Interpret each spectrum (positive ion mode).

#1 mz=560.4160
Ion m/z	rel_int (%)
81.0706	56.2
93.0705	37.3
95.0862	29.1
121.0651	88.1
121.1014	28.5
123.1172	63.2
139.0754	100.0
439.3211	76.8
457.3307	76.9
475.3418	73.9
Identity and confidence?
C30H58NO8+; most likely C30H54O8 as [M+NH4]+. No structure assigned. (p = 0.94). RT 10.7 min.
Peak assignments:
139.0754 C8H11O2+
123.1172 C9H15+
121.1014 C9H13+
121.0651 C8H9O+
95.0862 C7H11+
93.0705 C7H9+
81.0706 C6H9+

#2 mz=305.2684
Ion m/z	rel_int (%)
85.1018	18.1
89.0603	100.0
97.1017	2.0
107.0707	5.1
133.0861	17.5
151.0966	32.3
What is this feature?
Ion formula C17H37O4+; adduct and structure open. Likely class: Organooxygen compounds. (p = 1.00). RT 10.6 min.
Peak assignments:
151.0966 C6H15O4+ loss of C11H22
107.0707 C4H11O3+ loss of C13H26O
85.1018 C6H13+

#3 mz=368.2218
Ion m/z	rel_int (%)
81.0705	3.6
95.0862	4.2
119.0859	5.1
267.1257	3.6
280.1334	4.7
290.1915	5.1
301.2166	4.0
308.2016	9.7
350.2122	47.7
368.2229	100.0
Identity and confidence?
Ion formula C23H30NO3+; adduct and structure open. (p = 1.00). RT 10.7 min.
Peak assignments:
368.2229 C23H30NO3+ precursor
350.2122 C23H28NO2+ loss of H2O
308.2016 C21H26NO+ loss of C2H4O2
301.2166 C20H29O2+ loss of C3HNO
290.1915 C21H24N+ loss of C2H6O3
280.1334 C18H18NO2+ loss of C5H12O
119.0859 C9H11+
95.0862 C7H11+
81.0705 C6H9+

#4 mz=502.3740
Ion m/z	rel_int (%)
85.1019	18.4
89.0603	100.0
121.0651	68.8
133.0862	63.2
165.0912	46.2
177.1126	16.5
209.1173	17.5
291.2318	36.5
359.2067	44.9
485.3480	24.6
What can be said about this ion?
Ion formula C27H52NO7+; adduct and structure open. Likely class: Benzene and substituted derivatives. (p = 1.00). RT 10.7 min.
Peak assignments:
485.3480 C27H49O7+ loss of NH3
359.2067 C18H31O7+ loss of C9H21N
209.1173 C12H17O3+
165.0912 C10H13O2+
121.0651 C8H9O+
85.1019 C6H13+

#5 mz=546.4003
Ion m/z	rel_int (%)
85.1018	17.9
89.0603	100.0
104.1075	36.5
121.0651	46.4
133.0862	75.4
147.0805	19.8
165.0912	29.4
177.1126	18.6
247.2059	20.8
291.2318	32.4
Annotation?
Ion formula C29H56NO8+; adduct and structure open. Likely class: Benzene and substituted derivatives. (p = 1.00). RT 10.7 min.
Peak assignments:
247.2059 C17H27O+
165.0912 C10H13O2+
147.0805 C10H11O+
121.0651 C8H9O+
85.1018 C6H13+

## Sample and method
Source given for the study: environmental samples
Instrument: Q Exactive
Study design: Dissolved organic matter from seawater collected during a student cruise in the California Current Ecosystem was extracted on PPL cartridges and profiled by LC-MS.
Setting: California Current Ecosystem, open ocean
Extract: solid-phase extraction, PPL cartridge
Material: seawater dissolved organic matter
Dataset: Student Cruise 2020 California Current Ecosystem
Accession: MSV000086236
